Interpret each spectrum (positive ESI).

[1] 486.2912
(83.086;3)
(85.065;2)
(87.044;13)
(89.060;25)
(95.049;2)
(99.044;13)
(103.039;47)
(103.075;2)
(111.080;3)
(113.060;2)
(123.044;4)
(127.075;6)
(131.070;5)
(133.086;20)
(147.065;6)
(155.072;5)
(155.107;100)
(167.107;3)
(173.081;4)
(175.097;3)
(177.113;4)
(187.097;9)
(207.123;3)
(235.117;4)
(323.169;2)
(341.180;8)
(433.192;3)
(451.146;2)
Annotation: Ion C21H44NO11+, likely [M+NH4]+ of C21H40O11; structure open. It comes off at 343 s.
Assigned peaks: 187.097: C9H15O4+; 173.081: C8H13O4+; 155.107: C9H15O2+; 147.065: C6H11O4+; 133.086: C6H13O3+; 131.070: C6H11O3+; 127.075: C7H11O2+; 123.044: C7H7O2+; 103.039: C4H7O3+; 99.044: C5H7O2+; 89.060: C4H9O2+; 87.044: C4H7O2+

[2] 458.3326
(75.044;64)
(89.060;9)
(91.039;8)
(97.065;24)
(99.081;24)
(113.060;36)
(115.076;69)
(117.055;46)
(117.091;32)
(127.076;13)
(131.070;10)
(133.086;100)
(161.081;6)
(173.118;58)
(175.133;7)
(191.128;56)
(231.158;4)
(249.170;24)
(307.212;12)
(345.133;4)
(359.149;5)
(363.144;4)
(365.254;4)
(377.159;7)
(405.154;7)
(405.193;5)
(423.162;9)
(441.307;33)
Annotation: Ion C21H48NO9+, likely [M+NH4]+ of C21H44O9; structure open. It comes off at 343 s.
Assigned peaks: 441.307: C21H45O9+ (loss of NH3); 365.254: C18H37O7+ (loss of C3H11NO2); 249.170: C12H25O5+; 231.158: C12H23O4+; 191.128: C9H19O4+; 175.133: C9H19O3+; 173.118: C9H17O3+; 161.081: C7H13O4+; 133.086: C6H13O3+; 131.070: C6H11O3+; 127.076: C7H11O2+; 117.091: C6H13O2+; 117.055: C5H9O3+; 115.076: C6H11O2+; 113.060: C6H9O2+; 99.081: C6H11O+; 97.065: C6H9O+; 91.039: C3H7O3+; 89.060: C4H9O2+; 75.044: C3H7O2+

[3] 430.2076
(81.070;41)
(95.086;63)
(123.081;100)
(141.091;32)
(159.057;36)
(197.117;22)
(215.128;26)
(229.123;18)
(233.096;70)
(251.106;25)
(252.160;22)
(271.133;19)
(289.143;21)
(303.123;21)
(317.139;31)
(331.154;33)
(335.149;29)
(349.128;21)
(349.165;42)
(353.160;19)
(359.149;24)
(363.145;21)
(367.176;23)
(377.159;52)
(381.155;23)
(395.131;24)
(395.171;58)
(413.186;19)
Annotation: Ion formula C20H32NO9+; adduct and structure open. It comes off at 342 s.
Assigned peaks: 395.171: C20H27O8+ (loss of H2O + NH3); 381.155: C19H25O8+ (loss of CH7NO); 377.159: C20H25O7+ (loss of 2 H2O + NH3); 367.176: C19H27O7+ (loss of CH5NO2); 363.145: C19H23O7+ (loss of CH9NO2); 359.149: C20H23O6+ (loss of H9NO3); 353.160: C18H25O7+ (loss of C2H7NO2); 349.165: C19H25O6+ (loss of CH7NO3); 349.128: C18H21O7+ (loss of C2H11NO2); 335.149: C18H23O6+ (loss of C2H9NO3); 331.154: C19H23O5+ (loss of CH9NO4); 317.139: C18H21O5+; 303.123: C17H19O5+; 289.143: C17H21O4+; 271.133: C17H19O3+; 252.160: C14H22NO3+; 251.106: C17H15O2+; 233.096: C17H13O+; 229.123: C15H17O2+; 215.128: C11H19O4+; 197.117: C11H17O3+; 141.091: C8H13O2+; 123.081: C8H11O+; 95.086: C7H11+; 81.070: C6H9+

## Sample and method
Source given for the study: Ocean Environmental Samples
Instrument: Q Exactive
Method: Q Exactive
Data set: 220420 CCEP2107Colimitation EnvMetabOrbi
